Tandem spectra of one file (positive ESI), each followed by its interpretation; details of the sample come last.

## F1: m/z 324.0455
strong (>30%): 136.0869 [C7H10N3+] 153.1133 [C7H13N4+] 155.1291
medium (5-30%): 94.0652 [C6H8N+] 110.0714 [C5H8N3+] 124.0865 [C6H10N3+] 137.0904 138.1022 [C7H12N3+] 324.0455 [precursor]
What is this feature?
The ion is C12H15BrN5O+. It comes off at 4.1 min.
Possible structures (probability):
- C[n+]1c(C=CCNC(=O)c2cc(Br)c[nH]2)c[nH]c1N as [M]+: 0.30
- Nc1nc(C=CCCNC(=O)c2cc(Br)c[nH]2)c[nH]1 as [M+H]+ (in silico): 0.03
- not listed: 0.67

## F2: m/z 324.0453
strong (>30%): 136.0867 [C7H10N3+]
medium (5-30%): 94.0653 [C6H8N+] 110.0710 [C5H8N3+] 124.0868 [C6H10N3+] 137.0898 138.1023 153.1133 [C7H13N4+] 155.1289 324.0448 [precursor]
What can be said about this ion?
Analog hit: a known compound | Nc1nc(C2CCNC(=O)c3[nH]c(Br)cc32)c(O)[nH]1 | [M+H]+ | delta -1.9793 | +CH2 -O. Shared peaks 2, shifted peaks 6. That gives C12H14BrN5O ([M+H]+). The link is tentative. It comes off at 4.3 min.

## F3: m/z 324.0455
strong (>30%): 136.0868 [C7H10N3+]
medium (5-30%): 94.0654 [C6H8N+] 124.0869 [C6H10N3+] 137.0900 153.1134 [C7H13N4+] 155.1291 324.0453 [precursor]
weak (<5%): 110.0713 [C5H8N3+]
Annotation?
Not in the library, but it fragments like N-[3-(2-amino-1H-imidazol-5-yl)prop-2-enyl]-4-bromo-1H-pyrrole-2-carboxamide (Nc1nc(C=CCNC(=O)c2cc(Br)c[nH]2)c[nH]1) offset by +14.0157 = +CH2. (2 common, 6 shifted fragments) Formula C12H14BrN5O, [M+H]+. Likely change: one more CH2 (methylated form or homolog). It comes off at 4.6 min.

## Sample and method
Organism: Agelas (sponge)
Preparation in this study: Freeze-dried sponge tissue extracted in dichloromethane-methanol 1:1, resuspended in methanol; C18 reversed-phase UPLC, Bruker ImpactII Qq-TOF, positive ESI, data-dependent MS/MS.
Material: frozen sponge tissue
Extract: dichloromethane-methanol (1:1)
Method: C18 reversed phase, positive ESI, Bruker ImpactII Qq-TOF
Setting: Solomon Islands
Study: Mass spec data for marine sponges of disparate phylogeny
Keywords: Marine sponge, Natural products
MassIVE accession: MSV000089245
